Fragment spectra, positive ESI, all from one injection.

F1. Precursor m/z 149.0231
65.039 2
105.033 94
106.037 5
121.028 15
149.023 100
Composition C8H5O3+; not identified further. Estimated probability 1.00. Retention 6.3 min.
Peaks:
- 149.023: precursor
- 121.028: C7H5O2+ (loss of CO)
- 105.033: C7H5O+ (loss of CO2)

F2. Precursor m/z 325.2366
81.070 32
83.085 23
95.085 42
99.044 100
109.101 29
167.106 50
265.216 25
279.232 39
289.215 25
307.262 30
Composition C19H33O4+; not identified further. Estimated probability 1.00. Retention 6.5 min.
Peaks:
- 289.215: C19H29O2+ (loss of 2 H2O)
- 279.232: C18H31O2+ (loss of CH2O2)
- 265.216: C17H29O2+ (loss of C2H4O2)
- 167.106: C10H15O2+ (loss of C9H18O2)
- 109.101: C8H13+
- 99.044: C5H7O2+
- 95.085: C7H11+
- 83.085: C6H11+
- 81.070: C6H9+

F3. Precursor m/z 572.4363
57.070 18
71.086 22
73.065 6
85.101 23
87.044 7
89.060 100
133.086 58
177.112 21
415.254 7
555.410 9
Composition C28H62NO10+; not identified further. Likely class: Organooxygen compounds. Estimated probability 1.00. Retention 6.5 min.
Peaks:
- 555.410: C28H59O10+ (loss of NH3)
- 415.254: C18H39O10+ (loss of C10H23N)
- 177.112: C8H17O4+
- 133.086: C6H13O3+
- 89.060: C4H9O2+
- 87.044: C4H7O2+
- 85.101: C6H13+
- 73.065: C4H9O+
- 71.086: C5H11+
- 57.070: C4H9+

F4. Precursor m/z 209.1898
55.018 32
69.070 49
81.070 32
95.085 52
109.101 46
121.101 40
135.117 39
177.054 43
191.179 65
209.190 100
Composition C14H25O+; not identified further. Estimated probability 1.00. Retention 6.3 min.
Peaks:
- 209.190: precursor
- 191.179: C14H23+ (loss of H2O)
- 135.117: C10H15+ (loss of C4H10O)
- 121.101: C9H13+ (loss of C5H12O)
- 109.101: C8H13+ (loss of C6H12O)
- 95.085: C7H11+ (loss of C7H14O)
- 81.070: C6H9+ (loss of C8H16O)
- 69.070: C5H9+ (loss of C9H16O)
- 55.018: C3H3O+ (loss of C11H22)

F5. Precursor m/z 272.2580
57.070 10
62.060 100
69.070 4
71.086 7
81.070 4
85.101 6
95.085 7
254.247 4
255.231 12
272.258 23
NAE 14:0, C16H33NO2, [M+H]+; N-acylethanolamine by its class-specific fragments. Retention 6.6 min.
Peaks:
- 272.258: precursor
- 255.231: C16H31O2+ (loss of NH3)
- 254.247: C16H32NO+ (loss of H2O)
- 95.085: C7H11+ (loss of C9H23NO2)
- 85.101: C6H13+ (loss of C10H21NO2)
- 81.070: C6H9+ (loss of C10H25NO2)
- 71.086: C5H11+
- 69.070: C5H9+
- 62.060: C2H8NO+
- 57.070: C4H9+

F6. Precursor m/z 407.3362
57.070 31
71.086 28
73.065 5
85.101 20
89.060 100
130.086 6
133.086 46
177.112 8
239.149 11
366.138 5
Putatively Laureth-5 (C22H46O6, [M+H]+): CCCCCCCCCCCCOCCOCCOCCOCCOCCO The spectrum does not place double bonds or branches. Class: Organooxygen compounds. Retention 6.7 min.
Peaks:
- 239.149: C10H23O6+ (loss of C12H24)
- 85.101: C6H13+
- 73.065: C4H9O+
- 71.086: C5H11+
- 57.070: C4H9+

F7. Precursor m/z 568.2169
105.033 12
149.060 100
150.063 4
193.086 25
Ion C30H34NO10+, likely [M+NH4]+ of C30H30O10; structure open. Estimated probability 0.99. Retention 6.7 min.
Candidates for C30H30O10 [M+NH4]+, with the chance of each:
- 0.19 O=C(OCCOCCOC(=O)c1ccccc1C(=O)OCCOCCOC(=O)c1ccccc1)c1ccccc1 (in silico)
- 0.81 not listed
Peaks:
- 193.086: C11H13O3+
- 149.060: C9H9O2+
- 105.033: C7H5O+

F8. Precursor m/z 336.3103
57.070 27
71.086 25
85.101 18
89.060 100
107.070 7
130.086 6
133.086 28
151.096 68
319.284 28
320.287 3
[M+NH4]+ of C18H38O4: Triethylene Glycol Monododecyl Ether, CCCCCCCCCCCCOCCOCCOCCO, or an isomer much like it. Likely class: Organooxygen compounds. Estimated probability 0.92. Retention 6.6 min.
Candidates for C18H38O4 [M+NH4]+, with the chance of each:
- 0.35 Triethylene Glycol Monododecyl Ether, CCCCCCCCCCCCOCCOCCOCCO
- 0.06 2-[2-[2-(10-methylundecoxy)ethoxy]ethoxy]ethanol, CC(C)CCCCCCCCCOCCOCCOCCO
- 0.05 2-[2-[2-(3-methylundecoxy)ethoxy]ethoxy]ethanol, CCCCCCCCC(C)CCOCCOCCOCCO
- 0.04 2-[2-[2-(9-methylundecoxy)ethoxy]ethoxy]ethanol, CCC(C)CCCCCCCCOCCOCCOCCO
- 0.03 2-[2-[2-(5-methylundecoxy)ethoxy]ethoxy]ethanol, CCCCCCC(C)CCCCOCCOCCOCCO
- 0.47 not listed
Peaks:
- 319.284: C18H39O4+ (loss of NH3)
- 151.096: C6H15O4+ (loss of C12H27N)
- 107.070: C4H11O3+
- 85.101: C6H13+
- 71.086: C5H11+
- 57.070: C4H9+

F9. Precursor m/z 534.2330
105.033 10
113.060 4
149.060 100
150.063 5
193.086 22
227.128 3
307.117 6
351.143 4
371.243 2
Ion C27H36NO10+, likely [M+NH4]+ of C27H32O10; structure open. Estimated probability 0.93. Retention 6.4 min.
Candidates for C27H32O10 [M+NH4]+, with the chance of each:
- 0.17 O=C(CCCC(=O)OCCOCCOC(=O)c1ccccc1)OCCOCCOC(=O)c1ccccc1 (in silico)
- 0.03 CC(CC(=O)OCCOCCOC(=O)c1ccccc1)C(=O)OCCOCCOC(=O)c1ccccc1 (in silico)
- 0.80 not listed
Peaks:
- 307.117: C16H19O6+
- 193.086: C11H13O3+
- 149.060: C9H9O2+
- 113.060: C6H9O2+
- 105.033: C7H5O+

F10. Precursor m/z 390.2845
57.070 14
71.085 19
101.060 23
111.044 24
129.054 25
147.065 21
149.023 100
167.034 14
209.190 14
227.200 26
Ion C20H40NO6+, likely [M+NH4]+ of C20H36O6; structure open. Estimated probability 1.00. Retention 6.4 min.
Peaks:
- 227.200: C14H27O2+ (loss of C6H13NO4)
- 209.190: C14H25O+ (loss of C6H15NO5)
- 167.034: C8H7O4+
- 149.023: C8H5O3+
- 147.065: C6H11O4+
- 129.054: C6H9O3+
- 111.044: C6H7O2+
- 101.060: C5H9O2+
- 71.085: C5H11+
- 57.070: C4H9+

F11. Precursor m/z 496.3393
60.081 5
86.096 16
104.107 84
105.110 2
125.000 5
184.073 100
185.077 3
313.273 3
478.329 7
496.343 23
Lipid: LPC 16:0 (C24H50NO7P, [M+H]+). Retention 6.4 min.
Peaks:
- 496.343: precursor
- 478.329: C24H49NO6P+ (loss of H2O)
- 184.073: C5H15NO4P+
- 125.000: C2H6O4P+
- 104.107: C5H14NO+
- 86.096: C5H12N+
- 60.081: C3H10N+

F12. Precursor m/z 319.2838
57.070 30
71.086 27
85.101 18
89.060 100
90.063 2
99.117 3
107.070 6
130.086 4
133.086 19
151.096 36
C18H38O4, seen as [M+H]+. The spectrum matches Triethylene Glycol Monododecyl Ether, C(CCCCCCCCCCC)OCCOCCOCCO (MSI level 2). Chain, branch and double-bond positions are not determined. Possibly an in-source product of F8. Retention 6.6 min.
Peaks:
- 151.096: C6H15O4+ (loss of C12H24)
- 107.070: C4H11O3+
- 99.117: C7H15+
- 85.101: C6H13+
- 71.086: C5H11+
- 57.070: C4H9+

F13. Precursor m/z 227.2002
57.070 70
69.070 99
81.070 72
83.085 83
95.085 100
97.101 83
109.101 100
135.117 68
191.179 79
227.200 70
Composition C14H27O2+; not identified further. Estimated probability 1.00. Retention 6.3 min.
Peaks:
- 227.200: precursor
- 191.179: C14H23+ (loss of 2 H2O)
- 109.101: C8H13+ (loss of C6H14O2)
- 97.101: C7H13+ (loss of C7H14O2)
- 95.085: C7H11+ (loss of C7H16O2)
- 83.085: C6H11+ (loss of C8H16O2)
- 81.070: C6H9+ (loss of C8H18O2)
- 69.070: C5H9+ (loss of C9H18O2)
- 57.070: C4H9+ (loss of C10H18O2)

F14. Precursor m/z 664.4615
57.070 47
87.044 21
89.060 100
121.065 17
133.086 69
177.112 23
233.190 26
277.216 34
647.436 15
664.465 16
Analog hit: Nonoxynol-9 | CCCCCCCCCc1ccc(OCCOCCOCCOCCOCCOCCOCCOCCOCCO)cc1 | [M+NH4]+ | delta +30.0106 | +CH2O. (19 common, 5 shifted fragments) So [M+NH4]+ of C34H62O11. Treat the relationship as a lead only. Retention 6.6 min.
Peaks:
- 664.465: precursor
- 647.436: C34H63O11+ (loss of NH3)
- 277.216: C18H29O2+
- 177.112: C8H17O4+
- 133.086: C6H13O3+
- 121.065: C8H9O+
- 89.060: C4H9O2+
- 87.044: C4H7O2+
- 57.070: C4H9+

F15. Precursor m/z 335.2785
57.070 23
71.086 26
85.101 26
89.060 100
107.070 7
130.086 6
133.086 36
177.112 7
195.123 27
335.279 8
Composition C18H39O5+; not identified further. Likely class: Organooxygen compounds. Estimated probability 1.00. Retention 6.5 min.
Peaks:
- 335.279: precursor
- 195.123: C8H19O5+ (loss of C10H20)
- 107.070: C4H11O3+
- 85.101: C6H13+
- 71.086: C5H11+
- 57.070: C4H9+

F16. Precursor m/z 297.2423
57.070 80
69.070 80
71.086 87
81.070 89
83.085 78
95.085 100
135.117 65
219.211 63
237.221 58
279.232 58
Composition C18H33O3+; not identified further. Estimated probability 1.00. Retention 6.3 min.
Peaks:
- 279.232: C18H31O2+ (loss of H2O)
- 237.221: C16H29O+ (loss of C2H4O2)
- 219.211: C16H27+ (loss of C2H6O3)
- 135.117: C10H15+ (loss of C8H18O3)
- 95.085: C7H11+
- 83.085: C6H11+
- 81.070: C6H9+
- 71.086: C5H11+
- 69.070: C5H9+
- 57.070: C4H9+

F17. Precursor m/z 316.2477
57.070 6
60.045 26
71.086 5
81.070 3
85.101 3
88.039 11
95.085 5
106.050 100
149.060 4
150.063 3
[M+H]+ of C17H33NO4; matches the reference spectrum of CCCCCCCCCCCCCC(=O)NC(CO)C(=O)O. The spectrum does not place double bonds or branches. Retention 6.4 min.
Peaks:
- 106.050: C3H8NO3+
- 95.085: C7H11+
- 88.039: C3H6NO2+
- 85.101: C6H13+
- 81.070: C6H9+
- 71.086: C5H11+
- 60.045: C2H6NO+
- 57.070: C4H9+

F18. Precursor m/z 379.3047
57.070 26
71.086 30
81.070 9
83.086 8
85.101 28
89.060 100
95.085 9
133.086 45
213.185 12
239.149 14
Composition C20H43O6+; not identified further. Likely class: Organooxygen compounds. Estimated probability 1.00. Retention 6.5 min.
Peaks:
- 239.149: C10H23O6+ (loss of C10H20)
- 133.086: C6H13O3+
- 95.085: C7H11+
- 89.060: C4H9O2+
- 85.101: C6H13+
- 83.086: C6H11+
- 81.070: C6H9+
- 71.086: C5H11+
- 57.070: C4H9+

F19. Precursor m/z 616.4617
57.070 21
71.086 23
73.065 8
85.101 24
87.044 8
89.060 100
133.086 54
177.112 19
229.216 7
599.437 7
Composition C30H66NO11+; not identified further. Likely class: Organooxygen compounds. Estimated probability 0.99. Retention 6.5 min.
Peaks:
- 599.437: C30H63O11+ (loss of NH3)
- 229.216: C14H29O2+
- 177.112: C8H17O4+
- 133.086: C6H13O3+
- 89.060: C4H9O2+
- 87.044: C4H7O2+
- 85.101: C6H13+
- 73.065: C4H9O+
- 71.086: C5H11+
- 57.070: C4H9+

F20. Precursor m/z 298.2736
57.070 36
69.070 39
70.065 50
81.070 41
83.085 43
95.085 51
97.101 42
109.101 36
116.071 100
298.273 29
Composition C18H36NO2+; not identified further. Estimated probability 1.00. Retention 6.6 min.
Peaks:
- 298.273: precursor
- 109.101: C8H13+ (loss of C10H23NO2)
- 97.101: C7H13+
- 95.085: C7H11+
- 83.085: C6H11+
- 81.070: C6H9+
- 69.070: C5H9+
- 57.070: C4H9+

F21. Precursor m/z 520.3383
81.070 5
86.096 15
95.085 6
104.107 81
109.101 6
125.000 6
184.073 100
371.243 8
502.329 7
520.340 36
Fragments are those of a lysophosphatidylcholine. Mass fits LPC 18:2, C26H50NO7P, as [M+H]+. Retention 6.3 min.
Peaks:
- 520.340: precursor
- 502.329: C26H49NO6P+ (loss of H2O)
- 184.073: C5H15NO4P+
- 125.000: C2H6O4P+
- 109.101: C8H13+
- 104.107: C5H14NO+
- 95.085: C7H11+
- 86.096: C5H12N+
- 81.070: C6H9+

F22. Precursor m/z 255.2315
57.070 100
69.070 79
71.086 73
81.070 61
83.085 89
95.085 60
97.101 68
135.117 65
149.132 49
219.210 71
Composition C16H31O2+; not identified further. Likely class: Fatty Acyls. Estimated probability 1.00. Retention 6.7 min.
Peaks:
- 219.210: C16H27+ (loss of 2 H2O)
- 135.117: C10H15+ (loss of C6H16O2)
- 97.101: C7H13+ (loss of C9H18O2)
- 95.085: C7H11+ (loss of C9H20O2)
- 83.085: C6H11+ (loss of C10H20O2)
- 81.070: C6H9+ (loss of C10H22O2)
- 71.086: C5H11+ (loss of C11H20O2)
- 69.070: C5H9+ (loss of C11H22O2)
- 57.070: C4H9+ (loss of C12H22O2)

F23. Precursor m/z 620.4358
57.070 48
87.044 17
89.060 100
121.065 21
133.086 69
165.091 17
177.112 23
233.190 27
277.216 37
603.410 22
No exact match. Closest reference: Nonoxynol-9, CCCCCCCCCc1ccc(OCCOCCOCCOCCOCCOCCOCCOCCOCCO)cc1 ([M+NH4]+ 634.4525), shifted by -14.0157 (-CH2). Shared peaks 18, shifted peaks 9. Ion C32H62NO10+, neutral C32H58O10. Reads as one CH2 fewer (demethylated form or lower homolog). Treat the relationship as a lead only. Retention 6.7 min.
Peaks:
- 603.410: C32H59O10+ (loss of NH3)
- 277.216: C18H29O2+
- 233.190: C16H25O+
- 177.112: C8H17O4+
- 165.091: C10H13O2+
- 133.086: C6H13O3+
- 121.065: C8H9O+
- 89.060: C4H9O2+
- 87.044: C4H7O2+
- 57.070: C4H9+

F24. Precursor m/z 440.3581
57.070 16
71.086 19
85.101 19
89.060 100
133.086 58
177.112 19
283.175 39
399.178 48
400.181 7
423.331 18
Ion C22H50NO7+, likely [M+NH4]+ of C22H46O7; structure open. Likely class: Organooxygen compounds. Estimated probability 0.95. Retention 6.5 min.
Candidates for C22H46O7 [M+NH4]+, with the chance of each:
- 0.45 CCCCCCCCCCOCCOCCOCCOCCOCCOCCO
- 0.06 CC(C)CCCCCCCOCCOCCOCCOCCOCCOCCO
- 0.49 not listed
Peaks:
- 423.331: C22H47O7+ (loss of NH3)
- 283.175: C12H27O7+ (loss of C10H23N)
- 177.112: C8H17O4+
- 133.086: C6H13O3+
- 89.060: C4H9O2+
- 85.101: C6H13+
- 71.086: C5H11+
- 57.070: C4H9+

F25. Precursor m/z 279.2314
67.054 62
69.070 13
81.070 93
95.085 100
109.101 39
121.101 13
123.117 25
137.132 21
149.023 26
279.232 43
Composition C18H31O2+; not identified further. Estimated probability 1.00. Retention 6.5 min.
Peaks:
- 279.232: precursor
- 137.132: C10H17+ (loss of C8H14O2)
- 123.117: C9H15+ (loss of C9H16O2)
- 121.101: C9H13+ (loss of C9H18O2)
- 109.101: C8H13+ (loss of C10H18O2)
- 95.085: C7H11+ (loss of C11H20O2)
- 81.070: C6H9+ (loss of C12H22O2)
- 69.070: C5H9+
- 67.054: C5H7+

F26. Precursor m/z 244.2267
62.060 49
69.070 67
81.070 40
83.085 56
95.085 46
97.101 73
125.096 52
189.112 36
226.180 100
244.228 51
[M+H]+ of NAE 12:0, C14H29NO2 (rule-based lipid annotation). Branching and the place of the chain on the backbone are not determined. Retention 6.4 min.
Peaks:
- 244.228: precursor
- 125.096: C8H13O+ (loss of C6H17NO)
- 97.101: C7H13+ (loss of C7H17NO2)
- 95.085: C7H11+ (loss of C7H19NO2)
- 83.085: C6H11+ (loss of C8H19NO2)
- 81.070: C6H9+ (loss of C8H21NO2)
- 69.070: C5H9+ (loss of C9H21NO2)
- 62.060: C2H8NO+ (loss of C12H22O)

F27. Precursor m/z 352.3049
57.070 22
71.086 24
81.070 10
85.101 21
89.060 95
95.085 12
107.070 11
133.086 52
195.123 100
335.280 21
Ion C18H42NO5+, likely [M+NH4]+ of C18H38O5; structure open. Likely class: Organooxygen compounds. Estimated probability 0.99. Retention 6.5 min.
Candidates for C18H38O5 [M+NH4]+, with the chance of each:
- 0.44 2-[2-[2-(2-decoxyethoxy)ethoxy]ethoxy]ethanol, CCCCCCCCCCOCCOCCOCCOCCO
- 0.04 2-[2-[2-[2-(8-methylnonoxy)ethoxy]ethoxy]ethoxy]ethanol, CC(C)CCCCCCCOCCOCCOCCOCCO
- 0.52 not listed
Peaks:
- 335.280: C18H39O5+ (loss of NH3)
- 195.123: C8H19O5+ (loss of C10H23N)
- 107.070: C4H11O3+
- 95.085: C7H11+
- 85.101: C6H13+
- 81.070: C6H9+
- 71.086: C5H11+
- 57.070: C4H9+

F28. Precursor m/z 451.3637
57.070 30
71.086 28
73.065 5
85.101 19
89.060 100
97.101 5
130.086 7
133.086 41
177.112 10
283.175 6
Composition C24H51O7+; not identified further. Likely class: Organooxygen compounds. Estimated probability 1.00. Retention 6.7 min.
Peaks:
- 283.175: C12H27O7+ (loss of C12H24)
- 97.101: C7H13+
- 85.101: C6H13+
- 73.065: C4H9O+
- 71.086: C5H11+
- 57.070: C4H9+

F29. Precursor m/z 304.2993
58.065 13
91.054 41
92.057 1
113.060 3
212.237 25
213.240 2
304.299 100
[M]+ of C21H38N: Benzododecinium, CCCCCCCCCCCC[N+](C)(C)Cc1ccccc1, or an isomer much like it. Likely class: Benzene and substituted derivatives. Estimated probability 0.97. Retention 6.3 min.
Candidates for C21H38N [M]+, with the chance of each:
- 0.97 Benzododecinium, CCCCCCCCCCCC[N+](C)(C)Cc1ccccc1
- 0.03 not listed
Peaks:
- 304.299: precursor
- 212.237: C14H30N+ (loss of C7H8)
- 91.054: C7H7+
- 58.065: C3H8N+

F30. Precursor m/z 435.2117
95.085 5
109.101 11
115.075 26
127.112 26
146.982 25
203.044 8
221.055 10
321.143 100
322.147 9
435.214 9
Ion C18H37NaO8P+, likely [M+Na]+ of C18H37O8P; structure open. Estimated probability 0.92. Retention 6.4 min.
Candidates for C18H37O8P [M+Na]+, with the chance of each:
- 0.11 bis(2-butoxyethyl) 2-(4-oxobutoxy)ethyl phosphate, CCCCOCCOP(=O)(OCCOCCCC)OCCOCCCC=O
- 0.08 CCCCOCCOP(=O)(OCCOCCCC)OCCOC(=O)CCC (in silico)
- 0.03 CCCCOCCOP(=O)(OCCOCCCC)OCCOC(=O)C(C)C (in silico)
- 0.78 not listed
Peaks:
- 435.214: precursor
- 321.143: C12H27NaO6P+ (loss of C6H10O2)
- 221.055: C6H15NaO5P+
- 203.044: C6H13NaO4P+
- 146.982: C2H5NaO4P+
- 127.112: C8H15O+
- 115.075: C6H11O2+
- 109.101: C8H13+
- 95.085: C7H11+

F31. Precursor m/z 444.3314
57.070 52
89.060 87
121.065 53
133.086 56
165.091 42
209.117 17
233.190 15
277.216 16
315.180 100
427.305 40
Composition C24H46NO6+; not identified further. Likely class: Benzene and substituted derivatives. Estimated probability 1.00. Retention 6.7 min.
Peaks:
- 427.305: C24H43O6+ (loss of NH3)
- 315.180: C16H27O6+ (loss of C8H19N)
- 233.190: C16H25O+
- 209.117: C12H17O3+
- 165.091: C10H13O2+
- 121.065: C8H9O+
- 57.070: C4H9+

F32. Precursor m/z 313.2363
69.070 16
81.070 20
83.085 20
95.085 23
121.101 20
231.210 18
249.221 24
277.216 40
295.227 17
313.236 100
Composition C18H33O4+; not identified further. Estimated probability 1.00. Retention 6.5 min.
Peaks:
- 313.236: precursor
- 295.227: C18H31O3+ (loss of H2O)
- 277.216: C18H29O2+ (loss of 2 H2O)
- 249.221: C17H29O+ (loss of CH2O2 + H2O)
- 231.210: C17H27+ (loss of CH6O4)
- 121.101: C9H13+ (loss of C9H20O4)
- 95.085: C7H11+
- 83.085: C6H11+
- 81.070: C6H9+
- 69.070: C5H9+

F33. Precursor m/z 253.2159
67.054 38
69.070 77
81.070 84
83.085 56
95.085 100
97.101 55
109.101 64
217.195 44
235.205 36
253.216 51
Composition C16H29O2+; not identified further. Likely class: Fatty Acyls. Estimated probability 1.00. Retention 6.5 min.
Peaks:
- 253.216: precursor
- 235.205: C16H27O+ (loss of H2O)
- 217.195: C16H25+ (loss of 2 H2O)
- 109.101: C8H13+ (loss of C8H16O2)
- 97.101: C7H13+ (loss of C9H16O2)
- 95.085: C7H11+ (loss of C9H18O2)
- 83.085: C6H11+ (loss of C10H18O2)
- 81.070: C6H9+ (loss of C10H20O2)
- 69.070: C5H9+ (loss of C11H20O2)
- 67.054: C5H7+ (loss of C11H22O2)

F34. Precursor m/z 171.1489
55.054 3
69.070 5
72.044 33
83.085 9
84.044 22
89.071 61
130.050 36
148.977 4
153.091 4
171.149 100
Ion C9H19N2O+, likely [M+H]+ of C9H18N2O; structure open. Estimated probability 0.92. Retention 6.4 min.
Candidates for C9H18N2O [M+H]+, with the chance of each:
- 0.14 3-Cyclohexyl-1,1-dimethylurea, CN(C)C(=O)NC1CCCCC1
- 0.86 not listed
Peaks:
- 171.149: precursor
- 89.071: C3H9N2O+ (loss of C6H10)
- 84.044: C4H6NO+ (loss of C5H13N)
- 83.085: C6H11+ (loss of C3H8N2O)
- 72.044: C3H6NO+ (loss of C6H13N)
- 69.070: C5H9+ (loss of C4H10N2O)
- 55.054: C4H7+ (loss of C5H12N2O)

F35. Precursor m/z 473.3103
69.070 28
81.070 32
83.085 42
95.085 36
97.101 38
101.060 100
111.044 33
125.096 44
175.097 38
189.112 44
Not annotated. Retention 6.5 min.

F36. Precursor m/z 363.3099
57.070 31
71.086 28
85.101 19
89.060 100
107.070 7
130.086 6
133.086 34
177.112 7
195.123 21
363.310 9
Putatively 3,6,9,12-Tetraoxatetracosan-1-ol (C20H42O5, [M+H]+): O(CCOCCCCCCCCCCCC)CCOCCOCCO Chain isomers are possible. Retention 6.6 min.
Peaks:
- 363.310: precursor
- 195.123: C8H19O5+ (loss of C12H24)
- 107.070: C4H11O3+
- 85.101: C6H13+
- 71.086: C5H11+
- 57.070: C4H9+

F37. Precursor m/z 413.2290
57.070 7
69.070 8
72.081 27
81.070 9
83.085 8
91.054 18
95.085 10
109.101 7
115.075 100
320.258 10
Ion C18H38O8P+, likely [M+H]+ of C18H37O8P; structure open. Likely class: Organic phosphoric acids and derivatives. Another ion of the same compound would help confirm this. Estimated probability 0.91. Retention 6.4 min.
Peaks:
- 115.075: C6H11O2+
- 109.101: C8H13+
- 95.085: C7H11+
- 91.054: C7H7+
- 83.085: C6H11+
- 81.070: C6H9+
- 69.070: C5H9+
- 57.070: C4H9+

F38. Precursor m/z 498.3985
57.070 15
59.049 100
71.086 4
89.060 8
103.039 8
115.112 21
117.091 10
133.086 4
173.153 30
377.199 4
Ion C25H56NO8+, likely [M+NH4]+ of C25H52O8; structure open. Likely class: Organooxygen compounds. Estimated probability 0.97. Retention 6.6 min.
Candidates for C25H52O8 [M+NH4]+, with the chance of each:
- 0.36 CCCCOCC(C)OCC(C)OCC(C)OCC(C)OCC(C)OCC(C)OCC(C)O
- 0.07 CCCCOC(C)COC(C)COC(C)COC(C)COC(C)COC(C)COC(C)CO
- 0.05 CCC(C)OCC(C)OCC(C)OCC(C)OCC(C)OCC(C)OCC(C)OCC(C)O
- 0.04 CC(C)COC(C)COC(C)COC(C)COC(C)COC(C)COC(C)COC(C)CO
- 0.48 not listed
Peaks:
- 173.153: C10H21O2+
- 133.086: C6H13O3+
- 117.091: C6H13O2+
- 115.112: C7H15O+
- 103.039: C4H7O3+
- 89.060: C4H9O2+
- 71.086: C5H11+
- 59.049: C3H7O+
- 57.070: C4H9+

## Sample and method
Source given for the study: built environment
Instrument: Q Exactive
Method: C18 positive ESI Q Exactive Plus
Material: metal surface swab
Surface location: stair_handrail
Setting: research building
Extract: 50% ethanol
Data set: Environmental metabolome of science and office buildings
Tags: built environment
Repository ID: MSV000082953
